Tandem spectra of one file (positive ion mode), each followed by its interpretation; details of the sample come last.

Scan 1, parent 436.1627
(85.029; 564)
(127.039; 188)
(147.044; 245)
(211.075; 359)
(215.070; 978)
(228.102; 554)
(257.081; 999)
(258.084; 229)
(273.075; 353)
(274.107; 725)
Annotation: Ion C21H26NO9+, likely [M+H]+ of C21H25NO9; structure open. Estimated probability 0.94. RT 1.7 min.
Ranked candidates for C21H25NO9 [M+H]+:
- 15% NC(Cc1ccc(Oc2ccc(OC3OC(CO)C(O)C(O)C3O)cc2)cc1)C(=O)O (in silico)
- 85% something else

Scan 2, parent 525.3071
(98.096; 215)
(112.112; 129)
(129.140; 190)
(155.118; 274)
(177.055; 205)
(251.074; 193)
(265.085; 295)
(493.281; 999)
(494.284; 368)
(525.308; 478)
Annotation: Ion C29H41N4O5+, likely [M+H]+ of C29H40N4O5; structure open. Estimated probability 0.94. RT 1.9 min.

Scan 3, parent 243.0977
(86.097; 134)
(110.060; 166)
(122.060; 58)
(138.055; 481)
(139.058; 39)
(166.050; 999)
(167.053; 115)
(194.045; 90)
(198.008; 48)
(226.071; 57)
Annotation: Ion C10H15N2O5+, likely [M+NH4]+ of C10H11NO5; structure open. Estimated probability 0.98. RT 1.9 min.
Ranked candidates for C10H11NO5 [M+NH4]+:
- 19% HDMBOA, COc1ccc2c(c1)OC(O)C(=O)N2OC
- 3% COC(=O)C(=O)Nc1cc(OC)ccc1O (in silico)
- 78% something else

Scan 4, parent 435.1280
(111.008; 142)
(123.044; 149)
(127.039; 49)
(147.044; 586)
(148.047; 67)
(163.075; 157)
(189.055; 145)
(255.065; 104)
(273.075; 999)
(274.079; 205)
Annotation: Ion C21H23O10+, likely [M+H]+ of C21H22O10; structure open. Estimated probability 0.86. RT 1.9 min.

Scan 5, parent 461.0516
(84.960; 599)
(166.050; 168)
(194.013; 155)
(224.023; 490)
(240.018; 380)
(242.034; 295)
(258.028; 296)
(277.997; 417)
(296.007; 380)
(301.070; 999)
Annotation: Unassigned. RT 2.2 min.

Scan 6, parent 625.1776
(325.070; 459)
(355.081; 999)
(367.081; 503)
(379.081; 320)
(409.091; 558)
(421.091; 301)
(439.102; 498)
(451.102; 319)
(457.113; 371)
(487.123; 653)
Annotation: Composition C28H33O16+; not identified further. Estimated probability 1.00. RT 2.2 min.

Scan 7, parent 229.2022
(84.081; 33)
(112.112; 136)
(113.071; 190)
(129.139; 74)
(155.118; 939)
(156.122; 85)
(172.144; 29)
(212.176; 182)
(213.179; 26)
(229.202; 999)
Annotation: Composition C11H25N4O+; not identified further. Estimated probability 0.99. RT 2.2 min.

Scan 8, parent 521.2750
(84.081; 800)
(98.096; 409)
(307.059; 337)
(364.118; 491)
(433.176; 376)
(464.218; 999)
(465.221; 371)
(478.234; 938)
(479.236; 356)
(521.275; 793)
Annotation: Ion C29H37N4O5+, likely [M+H]+ of C29H36N4O5; structure open. Estimated probability 0.91. RT 2.2 min.

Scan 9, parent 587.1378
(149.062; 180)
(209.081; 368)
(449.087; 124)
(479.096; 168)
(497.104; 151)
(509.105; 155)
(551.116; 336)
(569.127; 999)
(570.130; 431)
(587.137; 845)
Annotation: Composition C26H28NaO14+; not identified further. Estimated probability 0.99. RT 2.3 min.

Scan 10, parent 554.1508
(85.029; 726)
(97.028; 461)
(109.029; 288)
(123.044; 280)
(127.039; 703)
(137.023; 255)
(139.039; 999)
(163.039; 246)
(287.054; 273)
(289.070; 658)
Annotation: Ion C24H28NO14+, likely [M+NH4]+ of C24H24O14; structure open. Estimated probability 0.98. RT 2.3 min.
Ranked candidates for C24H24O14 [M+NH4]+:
- 6% O=C(O)CC(=O)OCC1OC(OC2=C(c3ccc(O)c(O)c3)Oc3cc(O)cc(O)c3C2)C(O)C(O)C1O (in silico)
- 5% O=C(O)CC(=O)OC1C(O)C(CO)OC(OC2=Cc3c(O)cc(O)cc3OC2c2ccc(O)c(O)c2)C1O
- 89% something else

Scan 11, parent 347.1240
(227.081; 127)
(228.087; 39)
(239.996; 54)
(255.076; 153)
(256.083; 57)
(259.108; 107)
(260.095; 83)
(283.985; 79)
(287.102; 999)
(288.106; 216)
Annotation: Ion C17H19N2O6+, likely [M+H]+ of C17H18N2O6; structure open. Estimated probability 0.96. RT 2.6 min.

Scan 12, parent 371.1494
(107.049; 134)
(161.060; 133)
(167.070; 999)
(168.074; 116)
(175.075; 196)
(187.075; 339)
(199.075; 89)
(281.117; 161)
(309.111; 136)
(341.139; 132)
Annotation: Ion formula probably C21H23O6+. Estimated probability 0.88. RT 2.7 min.

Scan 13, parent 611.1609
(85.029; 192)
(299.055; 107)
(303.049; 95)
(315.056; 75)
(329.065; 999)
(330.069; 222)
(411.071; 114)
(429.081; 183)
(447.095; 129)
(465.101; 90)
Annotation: Composition C27H31O16+; not identified further. Likely class: Flavonoids. Estimated probability 1.00. RT 2.7 min.

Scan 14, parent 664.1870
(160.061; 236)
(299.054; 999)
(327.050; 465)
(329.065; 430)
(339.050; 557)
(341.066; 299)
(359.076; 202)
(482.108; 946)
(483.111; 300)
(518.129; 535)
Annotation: Ion C30H34NO16+, likely [M+H]+ of C30H33NO16; structure open. Estimated probability 0.96. RT 2.8 min.

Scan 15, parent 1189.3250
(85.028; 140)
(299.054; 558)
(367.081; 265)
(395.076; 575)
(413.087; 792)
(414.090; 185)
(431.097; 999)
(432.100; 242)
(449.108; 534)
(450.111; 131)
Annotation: Composition C54H61O30+; not identified further. Likely class: Flavonoids. Estimated probability 0.99. RT 2.8 min.

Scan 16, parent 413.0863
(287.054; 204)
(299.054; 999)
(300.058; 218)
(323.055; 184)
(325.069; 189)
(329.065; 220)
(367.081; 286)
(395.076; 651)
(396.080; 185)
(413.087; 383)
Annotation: Composition C21H17O9+; not identified further. Estimated probability 0.99. RT 2.9 min.

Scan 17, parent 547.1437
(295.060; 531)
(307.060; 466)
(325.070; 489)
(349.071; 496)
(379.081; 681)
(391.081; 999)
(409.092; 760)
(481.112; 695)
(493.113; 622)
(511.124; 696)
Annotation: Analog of Isoschaftoside (O=c1cc(-c2ccc(O)cc2)oc2c(C3OC(CO)C(O)C(O)C3O)c(O)c(C3OCC(O)C(O)C3O)c(O)c12); mass difference -18.0106, -H2O. Ion formula C26H27O13+. The formula is firmer than the structure. RT 3.0 min.

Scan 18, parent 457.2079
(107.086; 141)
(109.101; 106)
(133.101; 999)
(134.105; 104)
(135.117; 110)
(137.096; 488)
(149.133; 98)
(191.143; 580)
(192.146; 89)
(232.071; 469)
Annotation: Ion C22H33O10+, likely [M+H]+ of C22H32O10; structure open. Likely class: Fatty Acyls. Estimated probability 0.93. RT 3.0 min.
Ranked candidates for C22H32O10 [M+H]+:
- 21% CC1=CC(=O)CC(C)(C)C1C=CC(C)OC1OC(COC(=O)CC(=O)O)C(O)C(O)C1O (in silico)
- 79% something else

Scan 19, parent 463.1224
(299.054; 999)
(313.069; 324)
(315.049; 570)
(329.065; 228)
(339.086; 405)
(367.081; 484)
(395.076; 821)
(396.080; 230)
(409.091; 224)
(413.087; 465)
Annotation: Composition C22H23O11+; not identified further. Estimated probability 0.99. RT 3.0 min.

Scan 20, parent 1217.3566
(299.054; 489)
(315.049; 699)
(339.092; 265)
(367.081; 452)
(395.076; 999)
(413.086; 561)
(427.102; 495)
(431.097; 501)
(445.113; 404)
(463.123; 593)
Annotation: Composition C56H65O30+; not identified further. Estimated probability 0.96. RT 3.0 min.

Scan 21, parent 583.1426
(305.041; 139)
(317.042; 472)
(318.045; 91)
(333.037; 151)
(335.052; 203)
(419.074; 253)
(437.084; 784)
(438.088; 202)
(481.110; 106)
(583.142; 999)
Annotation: Composition C27H28NaO13+; not identified further. Likely class: Flavonoids. Estimated probability 0.99. RT 3.1 min.

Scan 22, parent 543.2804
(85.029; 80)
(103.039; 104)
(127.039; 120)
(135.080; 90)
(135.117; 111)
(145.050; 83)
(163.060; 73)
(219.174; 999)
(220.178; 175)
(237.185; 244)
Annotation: Composition C27H43O11+; not identified further. Estimated probability 1.00. RT 3.1 min.

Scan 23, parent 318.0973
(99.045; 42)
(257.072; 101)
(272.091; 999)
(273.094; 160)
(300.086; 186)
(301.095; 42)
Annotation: Ion C16H16NO6+, likely [M+H]+ of C16H15NO6; structure open. Estimated probability 0.97. RT 3.2 min.

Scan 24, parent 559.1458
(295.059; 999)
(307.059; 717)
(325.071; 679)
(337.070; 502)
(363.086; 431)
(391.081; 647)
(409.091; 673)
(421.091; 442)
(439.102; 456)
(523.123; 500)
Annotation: Ion formula probably C27H27O13+. Estimated probability 0.78. RT 3.4 min.
Ranked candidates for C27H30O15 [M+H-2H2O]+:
- 8% Vicenin 2, O=c1cc(-c2ccc(O)cc2)oc2c(C3OC(CO)C(O)C(O)C3O)c(O)c(C3OC(CO)C(O)C(O)C3O)c(O)c12
- 7% O=c1c(-c2ccc(O)cc2)coc2c(C3OC(CO)C(O)C(O)C3O)c(O)c(C3OC(CO)C(O)C(O)C3O)c(O)c12
- 85% something else

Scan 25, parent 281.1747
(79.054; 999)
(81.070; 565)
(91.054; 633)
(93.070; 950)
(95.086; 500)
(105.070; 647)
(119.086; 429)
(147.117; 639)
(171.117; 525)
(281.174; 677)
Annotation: Composition C16H25O4+; not identified further. Estimated probability 1.00. RT 3.4 min.

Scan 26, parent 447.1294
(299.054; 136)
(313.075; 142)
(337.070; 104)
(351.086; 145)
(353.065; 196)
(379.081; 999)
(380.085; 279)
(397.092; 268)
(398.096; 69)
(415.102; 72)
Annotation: Ion C22H23O10+, likely [M+H]+ of C22H22O10; structure open. Estimated probability 0.93. RT 3.5 min.

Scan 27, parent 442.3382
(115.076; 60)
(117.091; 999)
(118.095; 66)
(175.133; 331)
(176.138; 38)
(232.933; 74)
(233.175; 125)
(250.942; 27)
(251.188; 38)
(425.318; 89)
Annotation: Composition C21H48NO8+; not identified further. Another ion of the same compound would help confirm this. Estimated probability 0.91. RT 3.5 min.

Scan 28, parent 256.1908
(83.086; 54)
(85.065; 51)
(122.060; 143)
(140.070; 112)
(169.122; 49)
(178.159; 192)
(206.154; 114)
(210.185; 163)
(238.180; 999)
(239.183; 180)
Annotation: Ion C14H26NO3+, likely [M+H]+ of C14H25NO3; structure open. Estimated probability 0.93. RT 3.8 min.

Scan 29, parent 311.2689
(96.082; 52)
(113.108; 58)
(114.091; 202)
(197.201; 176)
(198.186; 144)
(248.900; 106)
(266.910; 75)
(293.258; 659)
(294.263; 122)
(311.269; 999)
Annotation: Composition C18H35N2O2+; not identified further. Estimated probability 0.97. RT 3.9 min.
Ranked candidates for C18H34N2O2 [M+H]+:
- 43% 1,8-diazacycloicosane-2,9-dione, O=C1CCCCCCCCCCCNC(=O)CCCCCN1
- 57% something else

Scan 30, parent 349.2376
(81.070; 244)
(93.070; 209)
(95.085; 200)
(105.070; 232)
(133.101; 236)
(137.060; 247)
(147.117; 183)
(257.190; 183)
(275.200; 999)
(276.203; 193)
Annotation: Composition C21H33O4+; not identified further. Estimated probability 1.00. RT 4.1 min.
Ranked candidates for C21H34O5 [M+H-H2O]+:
- 38% CCC=CCC1C(=O)C=CC1CCCCCCCC(=O)OCC(O)CO
- 62% something else

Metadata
Organism or sample type: Zea mays with Bacillus subtilis
MS platform: Q-Exactive
Preparation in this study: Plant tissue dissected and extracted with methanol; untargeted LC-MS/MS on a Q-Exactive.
Treatment: Bacillus subtilis inoculation
Extract: methanol
Material: corn plant tissue
Study: Corn-Bacillus Interaction V
Tags: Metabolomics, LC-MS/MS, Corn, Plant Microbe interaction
